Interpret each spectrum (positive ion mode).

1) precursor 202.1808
- dominant, above 50% of base peak: 102.0920 [C5H12NO+]
- major, 15-50%: 85.0660 [C5H9O+], 202.1803 [precursor]
- minor, 4-15%: 81.0707 [C6H9+], 84.0817 [C5H10N+ tetrahydropyridinium (piperidine type)], 103.0950, 123.1180 [C9H15+ (C2H9NO2 lost)]
-> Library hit: 4-Hydroxy-1-(2-hydroxyethyl)-2,2,6,6-tetramethylpiperidine; C11H23NO2; [M+H]+; CC1(C)CC(O)CC(C)(C)N1CCO. Eluted at 15 s.

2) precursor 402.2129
- dominant, above 50% of base peak: 202.1077 [C9H16NO4+]
- major, 15-50%: 123.1174 [C9H15+], 145.0509 [C6H9O4+]
- minor, 4-15%: 84.0821 [C5H10N+], 101.0234 [C4H5O3+], 102.0925 [C5H12NO+], 105.0344 [C7H5O+], 133.9731 [C2NO6+], 149.0582 [C9H9O2+], 163.0774 [C10H11O2+], 203.1103, 228.1282, 402.2152 [precursor]
-> Ion C19H32NO8+, likely [M+H]+ of C19H31NO8; structure open. Likely class: Carboxylic acids and derivatives. Eluted at 140 s.
Possible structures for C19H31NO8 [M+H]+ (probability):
- 22% CC1(C)CC(OC(=O)CCC(=O)O)CC(C)(C)N1CCOC(=O)CCC(=O)O (in silico)
- 78% none of these

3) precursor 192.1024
- dominant, above 50% of base peak: 192.1022 [precursor]
- major, 15-50%: 134.0609 [C8H8NO+ (C3H6O lost)], 149.0839, 150.0924 [C9H12NO+ (C2H2O lost)]
- minor, 4-15%: 79.0559 [C6H7+], 105.0362, 106.0663 [C7H8N+ (C4H6O2 lost)], 107.0486 [C7H7O+ (C4H7NO lost)], 107.0719, 108.0816 [C7H10N+ (C4H4O2 lost)], 116.9677, 132.0829 [C9H10N+ (C2H4O2 lost)], 135.0449 [C8H7O2+ (C3H7N lost)], 139.9835, 151.0948, 174.0946
-> The ion is C11H14NO2+. Likely class: Pyridines and derivatives. Eluted at 147 s.

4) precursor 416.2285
- dominant, above 50% of base peak: 202.1078 [C9H16NO4+]
- major, 15-50%: 123.1176 [C9H15+], 145.0500 [C6H9O4+], 216.1237 [C10H18NO4+]
- minor, 4-15%: 102.0918 [C5H12NO+], 115.0402 [C5H7O3+], 159.0660 [C7H11O4+], 162.0769 [C6H12NO4+], 203.1113, 228.1236 [C11H18NO4+], 416.2293 [precursor]
- trace, below 4%: 81.0711, 84.0814
-> Ion C20H34NO8+, likely [M+H]+ of C20H33NO8; structure open. Eluted at 178 s.

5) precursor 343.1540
- dominant, above 50% of base peak: 105.0338 [C7H5O+], 130.1235, 163.0758 [C10H11O2+]
- major, 15-50%: 123.1169 [C9H15+]
- minor, 4-15%: 81.0706 [C6H9+], 84.0819, 106.0388, 115.0404 [C5H7O3+], 131.1269, 156.1408, 164.0801
-> The ion is C20H23O5+. Likely class: Benzene and substituted derivatives. Eluted at 198 s.
Possible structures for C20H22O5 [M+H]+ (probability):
- 30% Di(propylene glycol) dibenzoate, CC(COCC(C)OC(=O)c1ccccc1)OC(=O)c1ccccc1
- 22% 2-(2-benzoyloxypropoxy)propyl benzoate, CC(COC(=O)c1ccccc1)OCC(C)OC(=O)c1ccccc1
- 12% 3-(3-benzoyloxypropoxy)propyl benzoate, O=C(OCCCOCCCOC(=O)c1ccccc1)c1ccccc1
- 6% 2-(1-benzoyloxypropan-2-yloxy)propyl benzoate, CC(COC(=O)c1ccccc1)OC(C)COC(=O)c1ccccc1
- 30% none of these

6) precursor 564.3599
- dominant, above 50% of base peak: 89.0606 [C4H9O2+], 133.0867 [C6H13O3+], 177.1135 [C8H17O4+]
- major, 15-50%: 337.1011, 547.3318 [C24H51O13+ (NH3 lost)]
- minor, 4-15%: 87.0460 [C4H7O2+], 90.0642, 149.0601, 175.0979 [C8H15O4+], 178.1168, 221.1389 [C10H21O5+], 285.0672, 548.3397
-> Formula C24H50O13, ion [M+NH4]+. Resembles dodecaethylene glycol (OCCOCCOCCOCCOCCOCCOCCOCCOCCOCCOCCOCCO) but not peak for peak; possibly an isomer. Class: Organooxygen compounds. Eluted at 199 s.

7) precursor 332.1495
- dominant, above 50% of base peak: 149.0605 [C9H9O2+ (piece *CCOC(=O)c1ccccc1)]
- major, 15-50%: 105.0342 [C7H5O+ benzoyl]
- minor, 4-15%: 150.0637
-> Diethylene glycol dibenzoate, O=C(OCCOCCOC(=O)c1ccccc1)c1ccccc1; C18H18O5, [M+NH4]+. No standard was run. Likely class: Benzene and substituted derivatives. Eluted at 227 s.
Possible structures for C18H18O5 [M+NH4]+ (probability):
- 97% Diethylene glycol dibenzoate, O=C(OCCOCCOC(=O)c1ccccc1)c1ccccc1
- 3% none of these

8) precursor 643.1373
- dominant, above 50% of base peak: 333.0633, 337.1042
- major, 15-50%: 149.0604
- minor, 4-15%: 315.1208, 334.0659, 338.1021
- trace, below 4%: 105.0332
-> The ion is C24H28N8NaO8S2+. Eluted at 234 s.

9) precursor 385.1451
- dominant, above 50% of base peak: 198.1032, 214.0977 [C12H12N3O+]
- major, 15-50%: 199.1073, 200.1181 [C12H14N3+], 204.0426, 215.1028, 385.1451 [precursor]
- minor, 4-15%: 124.0856 [C6H10N3+], 133.0664 [C9H9O+], 149.0603, 186.0374 [C11H8NS+], 215.0206, 262.0649 [C12H12N3O2S+]
-> Ion C18H21N6O2S+, likely [M+H]+ of C18H20N6O2S; structure open. Likely class: Benzene and substituted derivatives. Eluted at 267 s.
Possible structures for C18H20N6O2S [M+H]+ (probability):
- 23% Cc1cc(C)nc(Nc2ccc(S(=O)(=O)Nc3nc(C)cc(C)n3)cc2)n1 (in silico)
- 77% none of these

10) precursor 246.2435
- dominant, above 50% of base peak: 246.2442 [precursor]
- major, 15-50%: 228.2326 [C14H30NO+ (H2O lost)]
- minor, 4-15%: 88.0765, 102.0935, 106.0853, 184.2070 [C12H26N+ (C2H6O2 lost)], 215.0218
-> The ion is C14H32NO2+. Eluted at 276 s.

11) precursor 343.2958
- dominant, above 50% of base peak: 163.0759 [C10H11O2+], 240.2330 [C15H30NO+]
- major, 15-50%: 105.0344 [C7H5O+], 241.2362
- minor, 4-15%: 164.0784, 183.1745 [C12H23O+]
-> The ion is C19H39N2O3+. Likely class: Carboxylic acids and derivatives. Eluted at 314 s.

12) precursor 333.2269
- dominant, above 50% of base peak: 149.0604 [C9H9O2+]
- major, 15-50%: 105.0339 [C7H5O+], 314.2118
- minor, 4-15%: 150.0639, 197.0133, 286.2179, 315.2180
- trace, below 4%: 106.0388, 215.0254, 333.2258 [precursor]
-> Ion C17H33O6+; neutral C17H32O6, RDBE 2; structure open. Eluted at 409 s.

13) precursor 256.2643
- dominant, above 50% of base peak: 256.2646 [precursor]
- minor, 4-15%: 88.0760 [C4H10NO+], 102.0923 [C5H12NO+]
- trace, below 4%: 74.0612 [C3H8NO+], 95.0865, 100.0757 [C5H10NO+], 105.0333, 114.0930, 116.1064 [C6H14NO+], 144.1387 [C8H18NO+], 158.1527 [C9H20NO+ (C7H14 lost)], 172.1688 [C10H22NO+ (C6H12 lost)], 186.1843 [C11H24NO+ (C5H10 lost)], 215.0217
-> [M+H]+ of C16H33NO. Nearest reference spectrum Palmitamide, CCCCCCCCCCCCCCCC(N)=O; the fit is partial, so an isomer is as likely. In shorthand, FA 16:0 amide. The spectrum does not separate it from amylamine-C11:0. Belongs to Fatty Acyls. Eluted at 468 s.

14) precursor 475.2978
- dominant, above 50% of base peak: 251.0482, 307.1095 [C16H20O4P+], 363.1730 [C20H28O4P+]
- major, 15-50%: 308.1146, 364.1771
- minor, 4-15%: 252.0502, 419.2362 [C24H36O4P+ (C4H8 lost)]
- trace, below 4%: 147.1181, 420.2436
-> Ion C28H44O4P+, likely [M+H]+ of C28H43O4P; structure open. Likely class: Organic phosphoric acids and derivatives. Eluted at 490 s.
Possible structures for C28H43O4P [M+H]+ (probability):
- 30% bis(2,4-ditert-butylphenyl) hydrogen phosphate, CC(C)(C)c1ccc(OP(=O)(O)Oc2ccc(C(C)(C)C)cc2C(C)(C)C)c(C(C)(C)C)c1
- 7% bis(2,6-ditert-butylphenyl) hydrogen phosphate, CC(C)(C)c1cccc(C(C)(C)C)c1OP(=O)(O)Oc1c(C(C)(C)C)cccc1C(C)(C)C
- 4% CC(C)(C)CC(C)(C)c1ccc(OP(=O)(O)Oc2ccc(C(C)(C)CC(C)(C)C)cc2)cc1
- 3% bis(3,5-ditert-butylphenyl) hydrogen phosphate, CC(C)(C)c1cc(OP(=O)(O)Oc2cc(C(C)(C)C)cc(C(C)(C)C)c2)cc(C(C)(C)C)c1
- 56% none of these

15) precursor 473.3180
- dominant, above 50% of base peak: 361.1931 [C21H30O3P+]
- major, 15-50%: 249.0683, 305.1312 [C17H22O3P+], 362.1971, 417.2568 [C25H38O3P+ (C4H8 lost)]
- minor, 4-15%: 306.1368, 337.1046, 418.2584
- trace, below 4%: 147.1162, 361.1300, 473.3147 [precursor]
-> Ion C29H46O3P+, likely [M+H]+ of C29H45O3P; structure open. Likely class: Benzene and substituted derivatives. Eluted at 560 s.
Possible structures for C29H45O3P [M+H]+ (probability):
- 25% CC(C)(C)c1ccc(OP(C)(=O)Oc2ccc(C(C)(C)C)cc2C(C)(C)C)c(C(C)(C)C)c1
- 14% bis(2,4-ditert-butylphenyl) methyl phosphite, COP(Oc1ccc(C(C)(C)C)cc1C(C)(C)C)Oc1ccc(C(C)(C)C)cc1C(C)(C)C
- 11% Cc1cc(C(C)(C)C)c(OP(O)Oc2ccc(C(C)(C)C)cc2C(C)(C)C)c(C(C)(C)C)c1
- 50% none of these

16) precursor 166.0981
- dominant, above 50% of base peak: 124.0874 [C6H10N3+ (C2H2O lost)]
- minor, 4-15%: 83.0616 [C4H7N2+ (C4H5NO lost)], 107.0617 [C6H7N2+ (C2H5NO lost)], 125.0882
- trace, below 4%: 80.0521, 123.0925, 148.0892
-> Ion C8H12N3O+, likely [M+H]+ of C8H11N3O; structure open. Eluted at 727 s.

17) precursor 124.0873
- dominant, above 50% of base peak: 124.0869 [precursor]
- major, 15-50%: 83.0610 [C4H7N2+ (C2H3N lost)]
- minor, 4-15%: 107.0620 [C6H7N2+ (NH3 lost)], 122.0938
- trace, below 4%: 62.9310, 64.9286, 79.0545, 84.0602, 106.0670, 108.0668
-> The ion is C6H10N3+. Likely class: Diazines. Eluted at 732 s.

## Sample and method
Acquired on: maXis
Study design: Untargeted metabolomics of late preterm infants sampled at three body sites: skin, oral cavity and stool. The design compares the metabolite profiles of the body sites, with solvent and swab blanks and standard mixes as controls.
Run type: blank
Method: C18 RP-UPLC maXis Impact positive mode
Keywords: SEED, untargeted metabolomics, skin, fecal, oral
